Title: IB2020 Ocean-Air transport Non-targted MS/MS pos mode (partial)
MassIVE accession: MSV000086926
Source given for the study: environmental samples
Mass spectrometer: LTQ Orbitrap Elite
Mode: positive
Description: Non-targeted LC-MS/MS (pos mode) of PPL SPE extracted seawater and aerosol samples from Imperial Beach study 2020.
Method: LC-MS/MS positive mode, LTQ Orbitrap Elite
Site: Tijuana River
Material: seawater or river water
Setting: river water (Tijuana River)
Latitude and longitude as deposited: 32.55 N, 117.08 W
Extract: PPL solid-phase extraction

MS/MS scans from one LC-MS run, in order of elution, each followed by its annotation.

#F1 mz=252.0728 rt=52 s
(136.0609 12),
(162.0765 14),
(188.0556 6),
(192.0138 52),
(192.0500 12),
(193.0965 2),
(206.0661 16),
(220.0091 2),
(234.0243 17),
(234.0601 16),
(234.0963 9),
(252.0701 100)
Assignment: Likely formula C9H9N5O4 ([M+H]+, ion C9H10N5O4+). Likely class: Carboxylic acids and derivatives.
Annotated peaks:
  136.0609: C5H6N5+
  162.0765: C7H8N5+ (loss of C2H2O4)
  188.0556: C8H6N5O+ (loss of CH2O2 + H2O)
  192.0500: C7H6N5O2+ (loss of C2H4O2)
  206.0661: C8H8N5O2+ (loss of CH2O2)
  234.0601: C9H8N5O3+ (loss of H2O)
  252.0701: precursor
Candidates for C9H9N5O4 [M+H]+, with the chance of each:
  2-(9H-purin-6-ylamino)butanedioic acid, O=C(O)CC(Nc1ncnc2[nH]cnc12)C(=O)O, p=0.38
  other, p=0.62

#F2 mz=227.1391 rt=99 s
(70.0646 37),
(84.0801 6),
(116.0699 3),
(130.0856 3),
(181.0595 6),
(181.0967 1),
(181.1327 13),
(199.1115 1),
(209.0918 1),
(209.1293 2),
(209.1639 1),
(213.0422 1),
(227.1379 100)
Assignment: Likely formula C11H18N2O3 ([M+H]+, ion C11H19N2O3+). Likely class: Carboxylic acids and derivatives.
Annotated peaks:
  70.0646: C4H8N+
  84.0801: C5H10N+
  116.0699: C5H10NO2+
  130.0856: C6H12NO2+ (loss of C5H7NO)
  181.1327: C10H17N2O+ (loss of CH2O2)
  227.1379: precursor

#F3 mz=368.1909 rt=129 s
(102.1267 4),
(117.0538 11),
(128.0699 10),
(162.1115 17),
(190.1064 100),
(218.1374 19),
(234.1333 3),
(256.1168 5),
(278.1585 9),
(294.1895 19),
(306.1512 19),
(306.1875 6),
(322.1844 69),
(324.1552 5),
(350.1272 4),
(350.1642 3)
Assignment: Likely formula C15H29NO9 ([M+H]+, ion C15H30NO9+). Likely class: Carboxylic acids and derivatives.
Annotated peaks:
  117.0538: C5H9O3+
  128.0699: C6H10NO2+
  162.1115: C7H16NO3+
  190.1064: C8H16NO4+
  218.1374: C10H20NO4+
  256.1168: C12H18NO5+
  278.1585: C12H24NO6+ (loss of C3H6O3)
  294.1895: C13H28NO6+ (loss of C2H2O3)
  322.1844: C14H28NO7+ (loss of CH2O2)

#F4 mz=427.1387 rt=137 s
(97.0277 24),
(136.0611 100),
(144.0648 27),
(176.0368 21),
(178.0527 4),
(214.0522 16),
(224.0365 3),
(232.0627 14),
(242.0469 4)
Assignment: Likely formula C16H22N6O6S ([M+H]+, ion C16H23N6O6S+). Likely class: 5'-deoxyribonucleosides.
Annotated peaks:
  97.0277: C5H5O2+
  136.0611: C5H6N5+
  144.0648: C6H10NO3+
  176.0368: C6H10NO3S+
  214.0522: C9H12NO3S+
  232.0627: C9H14NO4S+
Candidates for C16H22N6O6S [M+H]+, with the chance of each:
  COC(=O)C(CSCC1OC(n2cnc3c(N)ncnc32)C(O)C1O)NC(C)=O (in silico), p=0.09
  CC(=O)NC(CCSCC1OC(n2cnc3c(N)ncnc32)C(O)C1O)C(=O)O (in silico), p=0.04
  other, p=0.87

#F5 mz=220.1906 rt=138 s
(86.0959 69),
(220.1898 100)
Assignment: Composition C11H26NO3+; not identified further.
Annotated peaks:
  86.0959: C5H12N+
  220.1898: precursor
